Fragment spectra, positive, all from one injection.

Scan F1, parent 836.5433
337.274 100 C21H37O3+
385.274 65
819.510 40
801.508 24 C46H74O9P+ (loss of H2O + NH3)
651.531 10
595.262 6
647.509 5
763.449 4
Identity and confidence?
Ion C46H79NO10P+, likely [M+NH4]+ of C46H75O10P; structure open. Likely class: Glycerophospholipids. RT 4.6 min.

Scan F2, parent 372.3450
355.323 100 C22H43O3+ (loss of NH3)
337.312 84 C22H41O2+ (loss of H2O + NH3)
355.111 26
372.342 16
267.270 12 C18H35O+
355.199 9
265.246 5
Identity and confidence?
Ion C22H46NO3+, likely [M+NH4]+ of C22H42O3; structure open. RT 4.6 min.

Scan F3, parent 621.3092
621.308 100 C33H51O7P2+ (precursor)
509.184 68 C25H35O7P2+
565.247 42 C29H43O7P2+ (loss of C4H8)
453.122 25 C21H27O7P2+
223.051 16 C11H12O3P+
279.114 16
335.177 15
271.205 12 C19H27O+
433.153 7 C19H31O7P2+
397.060 6 C17H19O7P2+
215.143 5 C15H19O+
What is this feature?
Ion C33H51O7P2+, likely [M+H]+ of C33H50O7P2; structure open. RT 4.7 min.
Structure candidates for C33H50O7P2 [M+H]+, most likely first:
- CC(C)(C)c1ccc(OP2OCC3(CO2)COP(=O)(Oc2ccc(C(C)(C)C)cc2C(C)(C)C)OC3)c(C(C)(C)C)c1 30%
- CC(C)(C)c1ccc(OP2(=O)OCC3(CO2)COP(=O)(c2ccc(C(C)(C)C)cc2C(C)(C)C)OC3)c(C(C)(C)C)c1 (in silico) 4%
- something else 66%

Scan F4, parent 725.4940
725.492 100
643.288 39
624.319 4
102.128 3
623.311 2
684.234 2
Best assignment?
No confident match or formula. RT 4.8 min.

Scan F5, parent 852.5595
852.555 100 C43H83NO13P+ (precursor)
575.503 40 C37H67O4+
835.520 18
184.072 14 C9H12O4+•
765.459 12 C38H70O13P+ (loss of C5H13N)
765.435 5
834.595 4
849.861 2
Which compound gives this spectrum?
Precursor ion composition C43H83NO13P+; no structure assigned. RT 5.2 min.

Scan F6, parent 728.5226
728.518 100 C40H75NO8P+ (precursor)
184.075 18 C12H10NO+
711.339 5
473.228 3 C23H38O8P+
133.087 2
124.999 1
Which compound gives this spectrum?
phosphatidylcholine; PC 32:3; C40H74NO8P; [M+H]+. Sum composition; the individual chains are not resolved. RT 5.2 min.

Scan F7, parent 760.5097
575.501 100 C37H67O4+
601.514 16
619.478 13
742.557 8
184.067 8
What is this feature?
Lipid: PS 34:2 (C40H74NO10P, [M+H]+). Only the total of carbons and double bonds is known. RT 5.3 min.

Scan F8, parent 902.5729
625.517 100
902.580 16 C47H85NO13P+ (precursor)
885.546 15 C47H82O13P+ (loss of NH3)
339.289 6 C21H39O3+
Best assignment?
Ion C47H85NO13P+, likely [M+NH4]+ of C47H81O13P; structure open. Likely class: Glycerophospholipids. RT 5.3 min.

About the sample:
Organism or sample type: Rattus norvegicus
Study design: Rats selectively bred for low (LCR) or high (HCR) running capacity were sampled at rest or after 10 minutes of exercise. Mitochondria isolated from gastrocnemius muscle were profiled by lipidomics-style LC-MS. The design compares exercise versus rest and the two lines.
Material: isolated skeletal muscle mitochondria (gastrocnemius)
Method: positive mode
Strain: high capacity runner (HCR)
Treatment: 10 minutes exercise
Project: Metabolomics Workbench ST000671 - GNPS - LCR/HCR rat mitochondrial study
